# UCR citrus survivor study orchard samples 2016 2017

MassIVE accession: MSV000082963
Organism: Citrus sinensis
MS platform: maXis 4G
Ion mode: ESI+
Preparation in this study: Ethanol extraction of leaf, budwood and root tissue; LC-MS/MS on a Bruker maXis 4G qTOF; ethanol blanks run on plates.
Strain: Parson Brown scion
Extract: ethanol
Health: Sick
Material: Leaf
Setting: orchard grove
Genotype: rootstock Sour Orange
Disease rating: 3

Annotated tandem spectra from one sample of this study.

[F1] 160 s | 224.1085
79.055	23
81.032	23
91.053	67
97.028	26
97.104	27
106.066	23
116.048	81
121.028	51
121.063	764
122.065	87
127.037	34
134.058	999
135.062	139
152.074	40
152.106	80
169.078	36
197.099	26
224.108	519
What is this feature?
Ion formula C12H18NOS+; adduct and structure open. (p = 0.99).
Fragment ions: 91.053: C7H7+; 116.048: C8H6N+; 121.063: C8H9O+; 134.058: C8H8NO+ loss of C4H10S; 152.106: C9H14NO+ loss of C3H4S; 224.108: C12H18NOS+ precursor
Candidates for C12H17NOS [M+H]+, with the chance of each: S-butyl 2-(methylamino)benzenecarbothioate, CCCCSC(=O)c1ccccc1NC (0.12); not listed (0.88)

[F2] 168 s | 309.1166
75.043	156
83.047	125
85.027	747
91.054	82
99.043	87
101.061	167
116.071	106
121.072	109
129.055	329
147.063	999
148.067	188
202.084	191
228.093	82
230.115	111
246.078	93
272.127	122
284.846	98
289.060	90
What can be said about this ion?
Ion formula C12H21O9+; adduct and structure open. (p = 0.98).
Fragment ions: 75.043: C3H7O2+; 83.047: C5H7O+; 85.027: C4H5O2+; 91.054: C7H7+; 99.043: C5H7O2+; 147.063: C6H11O4+
Candidates, with the chance of each: Neohesperidose, CC1OC(OC2C(O)OC(CO)C(O)C2O)C(O)C(O)C1O as [M+H-H2O]+ (0.46); OCC1OC(OC2C3COC2C(O)CO3)C(O)C(O)C1O as [M+H]+ (0.09); CC1(C(=O)O)OC1CCOC1OC(CO)C(O)C(O)C1O as [M+H]+ (0.06); not listed (0.39)

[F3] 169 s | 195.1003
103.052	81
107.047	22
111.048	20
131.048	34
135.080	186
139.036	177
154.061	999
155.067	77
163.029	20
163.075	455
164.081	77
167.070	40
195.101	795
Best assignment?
[M+H]+ of 4-Allyl-2,6-dimethoxyphenol (C11H14O3); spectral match. C=CCc1cc(OC)c(O)c(OC)c1.
Fragment ions: 131.048: C9H7O+ loss of C2H8O2; 135.080: C9H11O+ loss of C2H4O2; 154.061: C8H10O3+•; 163.075: C10H11O2+ loss of CH4O; 195.101: C11H15O3+ precursor

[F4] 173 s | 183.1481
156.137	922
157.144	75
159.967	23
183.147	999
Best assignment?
Ion C10H19N2O+, likely [M+H]+ of C10H18N2O; structure open. (p = 0.99).
Fragment ions: 156.137: C9H18NO+ loss of HCN; 183.147: C10H19N2O+ precursor

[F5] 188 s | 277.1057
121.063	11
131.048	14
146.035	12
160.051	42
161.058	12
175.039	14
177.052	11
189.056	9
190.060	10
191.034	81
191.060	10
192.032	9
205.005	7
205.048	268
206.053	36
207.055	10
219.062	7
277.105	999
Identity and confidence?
Ion C15H17O5+, likely [M+H]+ of C15H16O5; structure open. (p = 0.99).
Fragment ions: 121.063: C8H9O+; 131.048: C9H7O+; 160.051: C10H8O2+•; 161.058: C10H9O2+; 177.052: C10H9O3+; 205.048: C11H9O4+ loss of C4H8O; 277.105: C15H17O5+ precursor

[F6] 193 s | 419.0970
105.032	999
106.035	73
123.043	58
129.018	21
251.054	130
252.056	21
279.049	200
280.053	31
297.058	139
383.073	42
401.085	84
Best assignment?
Ion formula C20H19O10+; adduct and structure open. (p = 0.99).
Fragment ions: 105.032: C7H5O+; 123.043: C7H7O2+; 251.054: C12H11O6+; 279.049: C13H11O7+; 297.058: C13H13O8+; 383.073: C20H15O8+ loss of 2 H2O; 401.085: C20H17O9+ loss of H2O

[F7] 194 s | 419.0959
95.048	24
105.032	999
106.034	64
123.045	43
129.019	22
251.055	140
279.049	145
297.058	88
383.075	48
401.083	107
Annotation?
Ion formula C20H19O10+; adduct and structure open. (p = 0.99).
Fragment ions: 105.032: C7H5O+; 279.049: C13H11O7+; 297.058: C13H13O8+; 383.075: C20H15O8+ loss of 2 H2O; 401.083: C20H17O9+ loss of H2O

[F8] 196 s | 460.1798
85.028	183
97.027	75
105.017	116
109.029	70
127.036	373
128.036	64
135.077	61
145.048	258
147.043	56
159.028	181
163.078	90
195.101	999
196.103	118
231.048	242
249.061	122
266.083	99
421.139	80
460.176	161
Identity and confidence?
Ion formula C20H30NO11+; adduct and structure open. (p = 0.96).
Fragment ions: 85.028: C4H5O2+; 97.027: C5H5O2+; 105.017: C3H5O4+; 145.048: C6H9O4+; 147.043: C9H7O2+; 159.028: C6H7O5+; 195.101: C14H13N+•; 231.048: C9H11O7+; 249.061: C12H11NO5+•; 460.176: C20H30NO11+ precursor

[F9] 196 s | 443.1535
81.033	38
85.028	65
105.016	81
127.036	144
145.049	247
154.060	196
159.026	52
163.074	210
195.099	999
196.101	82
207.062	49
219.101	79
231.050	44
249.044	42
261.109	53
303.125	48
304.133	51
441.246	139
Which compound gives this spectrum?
Ion C20H27O11+, likely [M+H]+ of C20H26O11; structure open. (p = 0.92).
Fragment ions: 85.028: C4H5O2+; 105.016: C3H5O4+; 154.060: C8H10O3+•; 159.026: C6H7O5+; 163.074: C10H11O2+; 195.099: C11H15O3+; 207.062: C11H11O4+; 219.101: C13H15O3+; 249.044: C5H13O11+; 261.109: C15H17O4+

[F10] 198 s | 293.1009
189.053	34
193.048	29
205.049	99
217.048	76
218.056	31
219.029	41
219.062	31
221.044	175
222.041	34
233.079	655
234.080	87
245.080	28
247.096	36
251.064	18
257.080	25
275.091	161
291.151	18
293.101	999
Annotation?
Ion C15H17O6+, likely [M+H]+ of C15H16O6; structure open. (p = 0.99).
Fragment ions: 189.053: C11H9O3+; 193.048: C10H9O4+; 205.049: C11H9O4+ loss of C4H8O2; 217.048: C12H9O4+ loss of C3H8O2; 219.062: C12H11O4+ loss of C3H6O2; 221.044: C11H9O5+ loss of C4H8O; 233.079: C13H13O4+ loss of C2H4O2; 245.080: C14H13O4+ loss of CH4O2; 293.101: C15H17O6+ precursor
Candidates for C15H16O6 [M+H]+, with the chance of each: Grandmarin, COc1cc2c(c3oc(=O)ccc13)C(O)C(O)C(C)(C)O2 (0.32); not listed (0.68)

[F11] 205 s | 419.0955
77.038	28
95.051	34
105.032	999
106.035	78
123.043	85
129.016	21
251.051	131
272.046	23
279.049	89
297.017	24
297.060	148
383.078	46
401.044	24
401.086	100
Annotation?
Ion formula C20H19O10+; adduct and structure open. (p = 0.99).
Fragment ions: 105.032: C7H5O+; 123.043: C7H7O2+; 251.051: C12H11O6+; 279.049: C13H11O7+

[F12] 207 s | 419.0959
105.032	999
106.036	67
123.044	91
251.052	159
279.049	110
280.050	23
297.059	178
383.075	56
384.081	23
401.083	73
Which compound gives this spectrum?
Ion formula C20H19O10+; adduct and structure open. (p = 0.99).
Fragment ions: 105.032: C7H5O+; 123.044: C7H7O2+; 251.052: C12H11O6+; 279.049: C13H11O7+; 297.059: C13H13O8+; 383.075: C20H15O8+ loss of 2 H2O; 401.083: C20H17O9+ loss of H2O

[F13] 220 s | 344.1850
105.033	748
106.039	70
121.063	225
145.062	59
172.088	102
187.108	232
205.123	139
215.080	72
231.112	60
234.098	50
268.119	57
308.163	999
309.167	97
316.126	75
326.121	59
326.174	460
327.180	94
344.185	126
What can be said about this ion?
Ion formula C20H26NO4+; adduct and structure open. (p = 1.00).
Fragment ions: 105.033: C7H5O+; 121.063: C8H9O+; 308.163: C20H22NO2+ loss of 2 H2O; 326.174: C20H24NO3+ loss of H2O; 344.185: C20H26NO4+ precursor

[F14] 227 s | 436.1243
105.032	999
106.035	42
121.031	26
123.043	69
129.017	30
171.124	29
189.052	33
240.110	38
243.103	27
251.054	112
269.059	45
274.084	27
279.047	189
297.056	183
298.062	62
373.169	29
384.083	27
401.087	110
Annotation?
Ion C20H22NO10+, likely [M+NH4]+ of C20H18O10; structure open. (p = 0.95).
Fragment ions: 105.032: C7H5O+; 123.043: C7H7O2+; 251.054: C12H11O6+; 279.047: C13H11O7+; 297.056: C13H13O8+
Candidates for C20H18O10 [M+NH4]+, with the chance of each: O=C(OC(C(=O)O)C(O)C(O)C(OC(=O)c1ccccc1)C(=O)O)c1ccccc1 (in silico) (0.14); O=C(OC(C(=O)O)C(O)C(OC(=O)c1ccccc1)C(O)C(=O)O)c1ccccc1 (in silico) (0.04); not listed (0.82)

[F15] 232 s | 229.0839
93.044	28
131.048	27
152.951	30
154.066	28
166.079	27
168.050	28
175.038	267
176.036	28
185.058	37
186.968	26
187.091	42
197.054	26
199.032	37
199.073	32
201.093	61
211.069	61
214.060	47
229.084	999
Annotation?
Ion formula C14H13O3+; adduct and structure open. Class: Coumarins and derivatives. (p = 0.98).
Fragment ions: 131.048: C9H7O+ loss of C5H6O2; 175.038: C10H7O3+ loss of C4H6; 185.058: C12H9O2+ loss of C2H4O; 199.073: C13H11O2+ loss of CH2O; 214.060: C13H10O3+•; 229.084: C14H13O3+ precursor
Candidates, with the chance of each: Marmesin, CC(C)(O)C1Cc2cc3ccc(=O)oc3cc2O1 as [M+H-H2O]+ (0.20); 2-prop-1-en-2-yl-2,3-dihydrofuro[2,3-g]chromen-6-one, C=C(C)C1Cc2cc3oc(=O)ccc3cc2O1 as [M+H]+ (0.09); Aegelinol, CC1(C)Oc2cc3oc(=O)ccc3cc2CC1O as [M+H-H2O]+ (0.04); not listed (0.67)

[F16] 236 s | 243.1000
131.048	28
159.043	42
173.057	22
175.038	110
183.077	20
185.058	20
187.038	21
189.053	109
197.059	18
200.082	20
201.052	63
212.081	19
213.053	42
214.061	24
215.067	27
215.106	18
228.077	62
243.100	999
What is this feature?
Ion formula C15H15O3+; adduct and structure open. (p = 1.00).
Fragment ions: 131.048: C9H7O+; 159.043: C10H7O2+ loss of C5H8O; 175.038: C10H7O3+ loss of C5H8; 185.058: C12H9O2+ loss of C3H6O; 189.053: C11H9O3+ loss of C4H6; 200.082: C13H12O2+•; 201.052: C12H9O3+ loss of C3H6; 212.081: C14H12O2+•; 213.053: C13H9O3+ loss of C2H6; 214.061: C13H10O3+•; 215.067: C13H11O3+ loss of C2H4; 215.106: C14H15O2+ loss of CO; 228.077: C14H12O3+•; 243.100: C15H15O3+ precursor

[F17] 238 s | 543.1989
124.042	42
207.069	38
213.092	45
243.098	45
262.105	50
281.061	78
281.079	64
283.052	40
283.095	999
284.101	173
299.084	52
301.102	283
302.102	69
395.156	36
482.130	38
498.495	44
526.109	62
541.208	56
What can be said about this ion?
Ion formula C30H32NaO8+; adduct and structure open. (p = 0.94).
Fragment ions: 281.079: C17H13O4+; 283.095: C17H15O4+; 284.101: C17H16O4+•; 301.102: C15H18NaO5+

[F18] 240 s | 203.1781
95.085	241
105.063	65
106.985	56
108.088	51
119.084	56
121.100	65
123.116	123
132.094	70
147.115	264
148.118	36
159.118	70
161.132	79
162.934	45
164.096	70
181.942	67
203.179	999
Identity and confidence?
Ion formula C15H23+; adduct and structure open. (p = 0.96).
Fragment ions: 95.085: C7H11+; 119.084: C9H11+ loss of C6H12; 121.100: C9H13+ loss of C6H10; 123.116: C9H15+ loss of C6H8; 147.115: C11H15+ loss of C4H8; 203.179: C15H23+ precursor

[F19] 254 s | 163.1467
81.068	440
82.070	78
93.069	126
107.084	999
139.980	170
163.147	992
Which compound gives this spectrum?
Ion formula C12H19+; adduct and structure open. (p = 1.00).
Fragment ions: 93.069: C7H9+ loss of C5H10; 107.084: C8H11+ loss of C4H8; 163.147: C12H19+ precursor

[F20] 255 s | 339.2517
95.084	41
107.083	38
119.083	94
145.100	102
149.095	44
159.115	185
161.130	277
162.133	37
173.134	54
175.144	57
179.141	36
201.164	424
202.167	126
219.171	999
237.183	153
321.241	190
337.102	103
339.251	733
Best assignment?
Ion C20H35O4+, likely [M+H]+ of C20H34O4; structure open. (p = 0.91).
Fragment ions: 95.084: C7H11+; 119.083: C9H11+; 145.100: C11H13+; 149.095: C10H13O+; 159.115: C12H15+; 161.130: C12H17+; 219.171: C15H23O+; 237.183: C15H25O2+; 321.241: C20H33O3+ loss of H2O; 339.251: C20H35O4+ precursor

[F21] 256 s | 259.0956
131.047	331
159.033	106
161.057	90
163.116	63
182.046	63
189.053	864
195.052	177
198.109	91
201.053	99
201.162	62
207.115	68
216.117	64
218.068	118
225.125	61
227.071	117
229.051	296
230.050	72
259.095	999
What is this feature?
Ion C15H15O4+, likely [M+H]+ of C15H14O4; structure open. (p = 0.94).
Fragment ions: 131.047: C9H7O+; 189.053: C11H9O3+ loss of C4H6O; 201.053: C12H9O3+ loss of C3H6O; 259.095: C15H15O4+ precursor
Candidates for C15H14O4 [M+H]+, with the chance of each: 2-(7-methoxy-2-oxochromen-8-yl)-3-methylbut-2-enal, COc1ccc2ccc(=O)oc2c1C(C=O)=C(C)C (0.21); 4-(7-methoxy-2-oxochromen-8-yl)-2-methylbut-2-enal, COc1ccc2ccc(=O)oc2c1CC=C(C)C=O (0.05); Murrayone, C=C(C)C(=O)Cc1c(OC)ccc2ccc(=O)oc12 (0.04); not listed (0.70)

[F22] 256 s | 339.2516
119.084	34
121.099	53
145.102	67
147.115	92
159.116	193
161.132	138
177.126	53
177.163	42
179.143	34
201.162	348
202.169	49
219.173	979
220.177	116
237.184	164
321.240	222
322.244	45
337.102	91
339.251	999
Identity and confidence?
Ion C20H35O4+, likely [M+H]+ of C20H34O4; structure open. (p = 0.92).
Fragment ions: 147.115: C11H15+; 159.116: C12H15+; 177.126: C12H17O+; 219.173: C15H23O+; 237.184: C15H25O2+; 321.240: C20H33O3+ loss of H2O; 339.251: C20H35O4+ precursor

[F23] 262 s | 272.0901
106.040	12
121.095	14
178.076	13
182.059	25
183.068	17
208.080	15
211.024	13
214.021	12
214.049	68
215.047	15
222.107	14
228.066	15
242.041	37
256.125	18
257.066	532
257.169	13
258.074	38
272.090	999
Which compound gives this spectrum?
Ion C15H14NO4+, likely [M+H]+ of C15H13NO4; structure open. (p = 0.95).
Fragment ions: 182.059: C12H8NO+ loss of C3H6O3; 214.049: C12H8NO3+ loss of C3H6O; 242.041: C13H8NO4+ loss of C2H6; 257.066: C14H11NO4+•; 258.074: C14H12NO4+ loss of CH2; 272.090: C15H14NO4+ precursor

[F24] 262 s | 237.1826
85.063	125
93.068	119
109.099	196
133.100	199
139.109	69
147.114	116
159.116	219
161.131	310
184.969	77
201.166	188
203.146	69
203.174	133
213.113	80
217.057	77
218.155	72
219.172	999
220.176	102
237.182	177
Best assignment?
Ion formula C15H25O2+; adduct and structure open. (p = 1.00).
Fragment ions: 93.068: C7H9+; 133.100: C10H13+; 159.116: C12H15+ loss of C3H10O2; 161.131: C12H17+ loss of C3H8O2; 219.172: C15H23O+ loss of H2O; 237.182: C15H25O2+ precursor

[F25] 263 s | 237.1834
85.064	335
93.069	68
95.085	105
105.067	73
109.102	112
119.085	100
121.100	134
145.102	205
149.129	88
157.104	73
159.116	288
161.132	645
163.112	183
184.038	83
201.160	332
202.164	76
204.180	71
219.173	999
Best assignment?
Ion formula C15H25O2+; adduct and structure open. (p = 1.00).
Fragment ions: 85.064: C5H9O+; 93.069: C7H9+; 95.085: C7H11+; 119.085: C9H11+; 121.100: C9H13+; 159.116: C12H15+ loss of C3H10O2; 219.173: C15H23O+ loss of H2O

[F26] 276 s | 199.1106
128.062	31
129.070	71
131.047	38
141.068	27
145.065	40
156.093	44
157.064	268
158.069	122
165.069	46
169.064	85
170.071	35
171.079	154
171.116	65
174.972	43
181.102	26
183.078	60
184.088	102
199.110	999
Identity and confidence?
Ion formula C14H15O+; adduct and structure open. (p = 1.00).
Fragment ions: 128.062: C10H8+•; 129.070: C10H9+ loss of C4H6O; 131.047: C9H7O+ loss of C5H8; 141.068: C11H9+ loss of C3H6O; 157.064: C11H9O+ loss of C3H6; 169.064: C12H9O+ loss of C2H6; 170.071: C12H10O+•; 171.079: C12H11O+ loss of C2H4; 171.116: C13H15+ loss of CO; 183.078: C13H11O+ loss of CH4; 199.110: C14H15O+ precursor

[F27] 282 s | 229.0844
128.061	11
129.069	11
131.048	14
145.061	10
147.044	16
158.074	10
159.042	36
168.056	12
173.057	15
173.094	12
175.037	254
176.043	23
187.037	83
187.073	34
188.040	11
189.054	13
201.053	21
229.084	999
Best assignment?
Ion C14H13O3+, likely [M+H]+ of C14H12O3; structure open. (p = 0.95).
Fragment ions: 129.069: C10H9+; 131.048: C9H7O+ loss of C5H6O2; 159.042: C10H7O2+ loss of C4H6O; 173.057: C11H9O2+ loss of C3H4O; 173.094: C12H13O+ loss of C2O2; 175.037: C10H7O3+ loss of C4H6; 187.037: C11H7O3+ loss of C3H6; 187.073: C12H11O2+ loss of C2H2O; 189.054: C11H9O3+ loss of C3H4; 201.053: C12H9O3+ loss of C2H4; 229.084: C14H13O3+ precursor
Candidates for C14H12O3 [M+H]+, with the chance of each: Seselin, CC1(C)C=Cc2c(ccc3ccc(=O)oc23)O1 (0.19); Xanthyletin, CC1(C)C=Cc2cc3ccc(=O)oc3cc2O1 (0.11); not listed (0.70)

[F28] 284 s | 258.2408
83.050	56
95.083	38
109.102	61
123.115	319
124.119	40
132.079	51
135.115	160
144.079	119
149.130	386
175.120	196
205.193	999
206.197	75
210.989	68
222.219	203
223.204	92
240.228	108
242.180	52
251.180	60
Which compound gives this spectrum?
Ion formula C15H32NO2+; adduct and structure open. (p = 0.99).
Fragment ions: 123.115: C9H15+; 135.115: C10H15+; 205.193: C15H25+ loss of 2 H2O + NH3; 222.219: C15H28N+ loss of 2 H2O; 223.204: C15H27O+ loss of H2O + NH3

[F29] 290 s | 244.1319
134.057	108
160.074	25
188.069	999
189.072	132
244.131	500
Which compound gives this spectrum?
Ion C15H18NO2+, likely [M+H]+ of C15H17NO2; structure open. (p = 0.99).
Fragment ions: 188.069: C11H10NO2+ loss of C4H8; 244.131: C15H18NO2+ precursor
Candidates for C15H17NO2 [M+H]+, with the chance of each: Cn1c(=O)c2c(c3ccccc31)OC(C)(C)CC2 (0.20); not listed (0.80)
